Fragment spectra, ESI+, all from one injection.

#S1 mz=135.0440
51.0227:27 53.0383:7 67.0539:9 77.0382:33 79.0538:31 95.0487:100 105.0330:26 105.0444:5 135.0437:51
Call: Composition C8H7O2+; not identified further. It comes off at 7.8 min.
Peak assignments: 135.0437 precursor; 105.0330 C7H5O+ loss of CH2O; 79.0538 C6H7+ loss of C2O2; 77.0382 C6H5+ loss of C2H2O2; 53.0383 C4H5+ loss of C4H2O2; 51.0227 C4H3+ loss of C4H4O2

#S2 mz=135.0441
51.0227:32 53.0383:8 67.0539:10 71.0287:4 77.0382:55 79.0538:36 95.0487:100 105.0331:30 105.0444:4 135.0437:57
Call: Composition C8H7O2+; not identified further. It comes off at 7.8 min.
Peak assignments: 135.0437 precursor; 105.0331 C7H5O+ loss of CH2O; 79.0538 C6H7+ loss of C2O2; 77.0382 C6H5+ loss of C2H2O2; 53.0383 C4H5+ loss of C4H2O2; 51.0227 C4H3+ loss of C4H4O2

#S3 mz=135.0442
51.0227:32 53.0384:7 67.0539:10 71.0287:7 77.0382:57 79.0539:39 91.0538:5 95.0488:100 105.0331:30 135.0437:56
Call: Composition C8H7O2+; not identified further. It comes off at 7.7 min.
Peak assignments: 135.0437 precursor; 105.0331 C7H5O+ loss of CH2O; 91.0538 C7H7+ loss of CO2; 79.0539 C6H7+ loss of C2O2; 77.0382 C6H5+ loss of C2H2O2; 53.0384 C4H5+ loss of C4H2O2; 51.0227 C4H3+ loss of C4H4O2

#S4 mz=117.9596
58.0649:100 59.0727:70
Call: No annotation. It comes off at 7.8 min.

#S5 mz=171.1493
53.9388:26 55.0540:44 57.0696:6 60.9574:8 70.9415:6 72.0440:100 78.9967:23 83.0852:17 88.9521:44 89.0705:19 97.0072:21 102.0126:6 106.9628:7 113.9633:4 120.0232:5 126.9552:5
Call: Likely formula C9H18N2O ([M+H]+, ion C9H19N2O+). It comes off at 7.9 min.
Peak assignments: 89.0705 C3H9N2O+ loss of C6H10; 83.0852 C6H11+ loss of C3H8N2O; 72.0440 C3H6NO+ loss of C6H13N; 57.0696 C4H9+; 55.0540 C4H7+
Possible structures for C9H18N2O [M+H]+ (probability): 3-Cyclohexyl-1,1-dimethylurea, CN(C)C(=O)NC1CCCCC1: 0.45; none of these: 0.55

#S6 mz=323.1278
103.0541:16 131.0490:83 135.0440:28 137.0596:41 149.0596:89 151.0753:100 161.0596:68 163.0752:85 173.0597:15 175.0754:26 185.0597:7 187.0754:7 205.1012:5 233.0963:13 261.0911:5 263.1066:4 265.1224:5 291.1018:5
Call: Composition C20H19O4+; not identified further. It comes off at 7.7 min.
Peak assignments: 291.1018 C19H15O3+ loss of CH4O; 265.1224 C18H17O2+ loss of C2H2O2; 263.1066 C18H15O2+ loss of C2H4O2; 261.0911 C18H13O2+ loss of C2H6O2; 233.0963 C17H13O+ loss of C3H6O3; 205.1012 C16H13+; 187.0754 C12H11O2+; 185.0597 C12H9O2+; 175.0754 C11H11O2+; 173.0597 C11H9O2+; 163.0752 C10H11O2+; 161.0596 C10H9O2+; 151.0753 C9H11O2+; 149.0596 C9H9O2+; 137.0596 C8H9O2+; 135.0440 C8H7O2+; 131.0490 C9H7O+; 103.0541 C8H7+

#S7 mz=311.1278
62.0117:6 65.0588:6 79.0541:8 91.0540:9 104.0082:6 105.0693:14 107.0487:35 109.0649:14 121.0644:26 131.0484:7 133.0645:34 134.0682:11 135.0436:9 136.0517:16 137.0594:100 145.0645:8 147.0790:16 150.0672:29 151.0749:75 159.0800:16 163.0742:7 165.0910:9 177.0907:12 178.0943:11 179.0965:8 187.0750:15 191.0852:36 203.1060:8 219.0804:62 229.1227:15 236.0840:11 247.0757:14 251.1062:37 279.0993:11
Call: Ion formula probably C19H19O4+. It comes off at 8.0 min.
Peak assignments: 251.1062 C17H15O2+ loss of C2H4O2; 219.0804 C16H11O+ loss of C3H8O3; 203.1060 C13H15O2+; 191.0852 C15H11+; 187.0750 C12H11O2+; 177.0907 C11H13O2+; 165.0910 C10H13O2+; 163.0742 C10H11O2+; 159.0800 C11H11O+; 151.0749 C9H11O2+; 150.0672 C9H10O2+•; 147.0790 C10H11O+; 145.0645 C10H9O+; 137.0594 C8H9O2+; 136.0517 C8H8O2+•; 135.0436 C8H7O2+; 133.0645 C9H9O+; 131.0484 C9H7O+; 121.0644 C8H9O+; 109.0649 C7H9O+; 107.0487 C7H7O+; 105.0693 C8H9+; 91.0540 C7H7+; 79.0541 C6H7+

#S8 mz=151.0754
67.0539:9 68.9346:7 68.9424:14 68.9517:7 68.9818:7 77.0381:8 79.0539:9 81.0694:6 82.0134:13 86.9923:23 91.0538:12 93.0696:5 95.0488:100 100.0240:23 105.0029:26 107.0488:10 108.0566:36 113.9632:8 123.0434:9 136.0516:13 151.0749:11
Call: Composition C9H11O2+; not identified further. It comes off at 7.8 min.
Peak assignments: 151.0749 precursor; 136.0516 C8H8O2+•; 123.0434 C7H7O2+ loss of C2H4; 108.0566 C7H8O+•; 107.0488 C7H7O+ loss of C2H4O; 95.0488 C6H7O+ loss of C3H4O; 93.0696 C7H9+ loss of C2H2O2; 91.0538 C7H7+ loss of C2H4O2; 81.0694 C6H9+ loss of C3H2O2; 79.0539 C6H7+ loss of C3H4O2; 77.0381 C6H5+ loss of C3H6O2; 67.0539 C5H7+ loss of C4H4O2

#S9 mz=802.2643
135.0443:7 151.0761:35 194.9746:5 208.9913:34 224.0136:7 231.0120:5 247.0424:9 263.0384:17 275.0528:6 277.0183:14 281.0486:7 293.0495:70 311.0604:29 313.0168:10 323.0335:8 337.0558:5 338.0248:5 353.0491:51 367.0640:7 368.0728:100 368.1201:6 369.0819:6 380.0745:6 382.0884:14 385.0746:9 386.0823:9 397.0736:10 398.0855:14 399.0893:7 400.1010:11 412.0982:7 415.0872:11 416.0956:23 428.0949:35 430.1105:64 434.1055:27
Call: Unknown. It comes off at 8.0 min.

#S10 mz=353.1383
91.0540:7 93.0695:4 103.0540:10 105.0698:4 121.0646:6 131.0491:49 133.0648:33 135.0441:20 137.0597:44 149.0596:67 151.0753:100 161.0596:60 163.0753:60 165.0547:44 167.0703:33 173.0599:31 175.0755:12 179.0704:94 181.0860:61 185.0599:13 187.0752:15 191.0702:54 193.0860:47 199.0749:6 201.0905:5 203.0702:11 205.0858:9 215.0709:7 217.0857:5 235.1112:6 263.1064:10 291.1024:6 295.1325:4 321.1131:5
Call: Composition C21H21O5+; not identified further. It comes off at 7.8 min.
Peak assignments: 295.1325 C19H19O3+ loss of C2H2O2; 263.1064 C18H15O2+ loss of C3H6O3; 235.1112 C17H15O+; 217.0857 C13H13O3+; 205.0858 C12H13O3+; 203.0702 C12H11O3+; 201.0905 C13H13O2+; 199.0749 C13H11O2+; 193.0860 C11H13O3+; 191.0702 C11H11O3+; 187.0752 C12H11O2+; 185.0599 C12H9O2+; 181.0860 C10H13O3+; 179.0704 C10H11O3+; 175.0755 C11H11O2+; 173.0599 C11H9O2+; 167.0703 C9H11O3+; 165.0547 C9H9O3+; 163.0753 C10H11O2+; 161.0596 C10H9O2+; 151.0753 C9H11O2+; 149.0596 C9H9O2+; 137.0597 C8H9O2+; 135.0441 C8H7O2+; 133.0648 C9H9O+; 131.0491 C9H7O+; 121.0646 C8H9O+; 105.0698 C8H9+; 103.0540 C8H7+; 93.0695 C7H9+; 91.0540 C7H7+

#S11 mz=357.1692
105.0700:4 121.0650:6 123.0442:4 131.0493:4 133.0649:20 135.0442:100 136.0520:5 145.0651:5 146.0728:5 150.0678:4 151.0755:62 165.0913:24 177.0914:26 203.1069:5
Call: Likely formula C21H24O5 ([M+H]+, ion C21H25O5+). It comes off at 8.0 min.
Peak assignments: 203.1069 C13H15O2+; 177.0914 C11H13O2+; 165.0913 C10H13O2+; 151.0755 C9H11O2+; 145.0651 C10H9O+; 135.0442 C8H7O2+; 133.0649 C9H9O+; 131.0493 C9H7O+; 123.0442 C7H7O2+; 121.0650 C8H9O+; 105.0700 C8H9+

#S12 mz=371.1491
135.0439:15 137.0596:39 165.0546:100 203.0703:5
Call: Likely formula C21H22O6 ([M+H]+, ion C21H23O6+). It comes off at 7.7 min.
Peak assignments: 203.0703 C12H11O3+; 165.0546 C9H9O3+; 137.0596 C8H9O2+; 135.0439 C8H7O2+
Possible structures for C21H22O6 [M+H]+ (probability): Planinin, COc1ccc(C2OCC3C(c4ccc5c(c4)OCO5)OCC23)cc1OC: 0.30; none of these: 0.70

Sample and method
Source: Piper nigrum
Preparation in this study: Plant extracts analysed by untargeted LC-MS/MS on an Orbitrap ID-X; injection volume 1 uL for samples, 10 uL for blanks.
Method: Orbitrap ID-X, LC-MS/MS
Data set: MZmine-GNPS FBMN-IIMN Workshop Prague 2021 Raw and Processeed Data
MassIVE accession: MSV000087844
